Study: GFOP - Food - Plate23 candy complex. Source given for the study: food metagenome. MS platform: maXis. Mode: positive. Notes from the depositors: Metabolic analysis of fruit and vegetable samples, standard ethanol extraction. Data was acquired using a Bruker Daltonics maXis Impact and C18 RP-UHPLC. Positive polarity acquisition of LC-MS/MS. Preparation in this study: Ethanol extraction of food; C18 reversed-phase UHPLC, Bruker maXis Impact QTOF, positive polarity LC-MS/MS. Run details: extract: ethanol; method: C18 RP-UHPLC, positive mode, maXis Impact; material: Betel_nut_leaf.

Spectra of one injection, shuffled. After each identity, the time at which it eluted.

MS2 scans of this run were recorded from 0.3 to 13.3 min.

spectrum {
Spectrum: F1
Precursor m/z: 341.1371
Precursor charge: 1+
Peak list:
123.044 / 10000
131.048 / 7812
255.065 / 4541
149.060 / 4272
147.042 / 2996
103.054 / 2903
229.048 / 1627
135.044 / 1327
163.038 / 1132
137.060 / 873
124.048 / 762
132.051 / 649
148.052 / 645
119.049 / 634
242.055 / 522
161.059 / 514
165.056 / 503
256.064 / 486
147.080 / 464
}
Ion formula probably C20H21O5+. (p = 0.82). Retention 6.4 min.
Peak formulas, by exact mass: 103.054: C8H7+; 119.049: C8H7O+; 123.044: C7H7O2+; 131.048: C9H7O+; 135.044: C8H7O2+; 137.060: C8H9O2+; 147.080: C10H11O+ (C10H10O4 lost); 149.060: C9H9O2+ (C11H12O3 lost); 161.059: C10H9O2+ (C10H12O3 lost); 163.038: C9H7O3+ (C11H14O2 lost); 229.048: C13H9O4+ (C7H12O lost); 255.065: C15H11O4+ (C5H10O lost)

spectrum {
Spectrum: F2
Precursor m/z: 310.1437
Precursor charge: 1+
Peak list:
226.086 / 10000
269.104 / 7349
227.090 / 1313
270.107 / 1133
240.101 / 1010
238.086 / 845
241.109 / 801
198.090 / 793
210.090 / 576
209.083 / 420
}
Ion C19H20NO3+, likely [M+H]+ of C19H19NO3; structure open. (p = 0.90). Retention 6.6 min.
Peak formulas, by exact mass: 198.090: C13H12NO+ (C6H8O2 lost); 210.090: C14H12NO+ (C5H8O2 lost); 226.086: C14H12NO2+ (C5H8O lost); 238.086: C15H12NO2+ (C4H8O lost); 240.101: C15H14NO2+ (C4H6O lost); 269.104: C16H15NO3+•

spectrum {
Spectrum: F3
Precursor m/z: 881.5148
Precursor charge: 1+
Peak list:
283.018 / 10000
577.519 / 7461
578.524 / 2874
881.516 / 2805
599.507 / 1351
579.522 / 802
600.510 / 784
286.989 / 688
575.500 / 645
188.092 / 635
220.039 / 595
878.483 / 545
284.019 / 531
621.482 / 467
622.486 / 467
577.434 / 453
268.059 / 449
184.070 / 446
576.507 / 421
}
[M+Na]+ of PI 36:4, C45H79O13P. (p = 0.95). Retention 8.9 min.
Peak formulas, by exact mass: 283.018: C6H13NaO9P+; 577.519: C37H69O4+; 881.516: precursor

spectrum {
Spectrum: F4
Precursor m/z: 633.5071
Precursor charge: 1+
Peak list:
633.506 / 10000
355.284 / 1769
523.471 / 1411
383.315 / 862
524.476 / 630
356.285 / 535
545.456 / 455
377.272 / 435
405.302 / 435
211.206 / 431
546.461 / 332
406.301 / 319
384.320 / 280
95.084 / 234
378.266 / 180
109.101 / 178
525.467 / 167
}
Ion C37H70NaO6+, likely [M+Na]+ of C37H70O6; structure open. Likely class: Glycerolipids. (p = 0.99). Retention 10.6 min.
Peak formulas, by exact mass: 109.101: C8H13+; 211.206: C14H27O+; 355.284: C21H39O4+; 383.315: C23H43O4+; 525.467: C36H61O2+ (CH9NaO4 lost); 545.456: C35H61O4+ (C2H9NaO2 lost); 633.506: precursor

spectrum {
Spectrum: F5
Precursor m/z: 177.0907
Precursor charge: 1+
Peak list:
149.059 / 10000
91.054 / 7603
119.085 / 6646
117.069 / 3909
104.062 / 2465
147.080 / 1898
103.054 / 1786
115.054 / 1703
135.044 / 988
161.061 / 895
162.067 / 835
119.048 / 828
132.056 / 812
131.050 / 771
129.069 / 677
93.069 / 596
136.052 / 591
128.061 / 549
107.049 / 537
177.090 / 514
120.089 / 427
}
Composition C11H13O2+; not identified further. (p = 0.96). Retention 7.5 min.
Peak formulas, by exact mass: 91.054: C7H7+ (C4H6O2 lost); 93.069: C7H9+ (C4H4O2 lost); 103.054: C8H7+ (C3H6O2 lost); 104.062: C8H8+•; 107.049: C7H7O+ (C4H6O lost); 115.054: C9H7+ (C2H6O2 lost); 117.069: C9H9+ (C2H4O2 lost); 119.085: C9H11+ (C2H2O2 lost); 129.069: C10H9+ (CH4O2 lost); 135.044: C8H7O2+ (C3H6 lost); 147.080: C10H11O+ (CH2O lost); 149.059: C9H9O2+ (C2H4 lost); 177.090: precursor

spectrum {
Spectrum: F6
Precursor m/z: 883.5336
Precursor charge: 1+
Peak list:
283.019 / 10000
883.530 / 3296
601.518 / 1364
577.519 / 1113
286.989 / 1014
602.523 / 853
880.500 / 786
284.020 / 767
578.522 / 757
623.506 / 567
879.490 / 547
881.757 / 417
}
Ion C45H81NaO13P+, likely [M+Na]+ of C45H81O13P; structure open. Likely class: Glycerophospholipids. (p = 0.91). Retention 10.1 min.
Peak formulas, by exact mass: 577.519: C37H69O4+; 623.506: C34H71O9+; 883.530: precursor

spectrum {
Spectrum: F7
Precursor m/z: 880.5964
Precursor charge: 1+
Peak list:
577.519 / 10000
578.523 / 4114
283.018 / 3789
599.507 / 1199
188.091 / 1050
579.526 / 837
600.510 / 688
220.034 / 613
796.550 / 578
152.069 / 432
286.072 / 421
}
Ion C45H87NO13P+, likely [M+H]+ of C45H86NO13P; structure open. Likely class: Glycerophospholipids. (p = 0.96). Retention 9.1 min.
Possible structures for C45H86NO13P [M+H]+ (probability): CCCCCCCCC=CCCCCCCCC(=O)OC(COC(=O)CCCCCCCCCCCCCCC)COP(=O)(O)OCCNCC1(O)OCC(O)C(O)C1O: 30%; CCCCCCCCC=CCCCCCCCC(=O)OCC(COP(=O)(O)OCCNCC1(O)OCC(O)C(O)C1O)OC(=O)CCCCCCCCCCCCCCC (in silico): 3%; none of these: 67%
Peak formulas, by exact mass: 188.091: C8H14NO4+; 577.519: C37H69O4+; 600.510: C35H71NO4P+; 796.550: C44H79NO9P+ (CH8O4 lost)

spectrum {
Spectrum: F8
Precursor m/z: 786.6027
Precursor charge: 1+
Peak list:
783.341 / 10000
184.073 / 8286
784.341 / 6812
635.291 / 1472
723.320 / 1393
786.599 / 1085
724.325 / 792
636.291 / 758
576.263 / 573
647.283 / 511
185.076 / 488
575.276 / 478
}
PC 36:2, C44H84NO8P, [M+H]+; phosphatidylcholine by its class-specific fragments. Retention 8.7 min.
Peak formulas, by exact mass: 184.073: C5H15NO4P+; 786.599: precursor

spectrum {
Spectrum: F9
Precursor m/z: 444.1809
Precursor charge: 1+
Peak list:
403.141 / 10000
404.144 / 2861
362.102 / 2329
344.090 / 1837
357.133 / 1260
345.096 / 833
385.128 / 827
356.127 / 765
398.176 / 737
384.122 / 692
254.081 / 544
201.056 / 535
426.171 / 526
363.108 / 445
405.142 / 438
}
Ion formula probably C27H26NO5+. (p = 0.64). Retention 6.6 min.
Peak formulas, by exact mass: 254.081: C15H12NO3+ (C12H14O2 lost); 344.090: C21H14NO4+ (C6H12O lost); 356.127: C23H18NO3+ (C4H8O2 lost); 357.133: C23H19NO3+•; 362.102: C21H16NO5+ (C6H10 lost); 384.122: C24H18NO4+ (C3H8O lost); 398.176: C26H24NO3+ (CH2O2 lost); 403.141: C24H21NO5+•

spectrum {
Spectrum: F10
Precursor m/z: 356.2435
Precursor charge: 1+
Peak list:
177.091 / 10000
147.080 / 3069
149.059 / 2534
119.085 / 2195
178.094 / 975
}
Piperonyl butoxide, C19H30O5, [M+NH4]+, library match (level 2). SMILES CCCCOCCOCCOCc1cc2c(cc1CCC)OCO2. Belongs to Organoheterocyclic compounds / Benzodioxoles. Retention 7.5 min.
Peak formulas, by exact mass: 119.085: C9H11+; 147.080: C10H11O+; 149.059: C9H9O2+; 177.091: C11H13O2+ from *Cc1cc2c(cc1CCC)OCO2

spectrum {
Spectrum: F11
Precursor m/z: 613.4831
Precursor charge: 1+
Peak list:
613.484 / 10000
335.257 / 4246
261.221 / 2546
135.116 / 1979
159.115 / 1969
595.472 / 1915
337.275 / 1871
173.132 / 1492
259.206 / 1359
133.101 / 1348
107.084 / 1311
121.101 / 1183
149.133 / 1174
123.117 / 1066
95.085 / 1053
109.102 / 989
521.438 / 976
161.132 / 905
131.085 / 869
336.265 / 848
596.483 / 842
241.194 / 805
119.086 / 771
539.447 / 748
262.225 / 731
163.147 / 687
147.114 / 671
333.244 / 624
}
Ion C39H65O5+, likely [M+H]+ of C39H64O5; structure open. Likely class: Glycerolipids. (p = 0.93). Retention 9.6 min.
Peak formulas, by exact mass: 95.085: C7H11+; 119.086: C9H11+; 121.101: C9H13+; 123.117: C9H15+; 131.085: C10H11+; 133.101: C10H13+; 135.116: C10H15+; 149.133: C11H17+; 159.115: C12H15+; 161.132: C12H17+; 163.147: C12H19+; 173.132: C13H17+; 241.194: C18H25+; 259.206: C18H27O+; 261.221: C18H29O+; 335.257: C21H35O3+; 336.265: C21H36O3+•; 539.447: C36H59O3+ (C3H6O2 lost); 595.472: C39H63O4+ (H2O lost); 613.484: precursor

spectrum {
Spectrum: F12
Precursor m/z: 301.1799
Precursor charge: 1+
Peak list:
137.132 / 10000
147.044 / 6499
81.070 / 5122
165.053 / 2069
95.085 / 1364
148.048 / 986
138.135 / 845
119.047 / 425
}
Ion C19H25O3+, likely [M+H]+ of C19H24O3; structure open. Likely class: Cinnamic acids and derivatives. (p = 0.98). Retention 7.5 min.
Possible structures for C19H24O3 [M+H]+ (probability): CC1(C)C2CCC1(C)C(OC(=O)C=Cc1ccc(O)cc1)C2: 35%; CC12CCC(C(OC(=O)C=Cc3ccc(O)cc3)C1)C2(C)C: 17%; CC12CCC(C1)C(C)(C)C2OC(=O)C=Cc1ccc(O)cc1: 6%; none of these: 42%
Peak formulas, by exact mass: 81.070: C6H9+; 95.085: C7H11+; 137.132: C10H17+ (C9H8O3 lost); 147.044: C9H7O2+ (C10H18O lost); 165.053: C9H9O3+ (C10H16 lost)

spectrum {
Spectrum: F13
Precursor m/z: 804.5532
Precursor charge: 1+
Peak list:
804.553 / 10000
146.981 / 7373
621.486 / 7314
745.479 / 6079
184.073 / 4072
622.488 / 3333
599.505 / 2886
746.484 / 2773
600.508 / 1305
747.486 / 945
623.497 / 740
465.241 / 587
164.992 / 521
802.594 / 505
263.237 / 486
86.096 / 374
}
Composition C44H80NNaO8P+; not identified further. Likely class: Glycerophospholipids. (p = 0.98). Retention 9.6 min.
Peak formulas, by exact mass: 86.096: C5H12N+; 146.981: C2H5NaO4P+; 164.992: C2H7NaO5P+; 263.237: C18H31O+; 465.241: C25H38O6P+; 599.505: C42H65NO+•; 745.479: C41H71NaO8P+ (C3H9N lost); 804.553: precursor

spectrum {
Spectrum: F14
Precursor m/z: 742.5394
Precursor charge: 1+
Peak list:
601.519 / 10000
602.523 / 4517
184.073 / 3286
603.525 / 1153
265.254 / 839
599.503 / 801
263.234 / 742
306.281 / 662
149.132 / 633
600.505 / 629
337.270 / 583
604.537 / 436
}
Composition C41H77NO8P+; not identified further. Likely class: Glycerophospholipids. (p = 0.99). Retention 10.3 min.
Peak formulas, by exact mass: 149.132: C11H17+; 184.073: C5H15NO4P+; 599.503: C39H67O4+ (C2H10NO4P lost); 601.519: C39H69O4+ (C2H8NO4P lost)
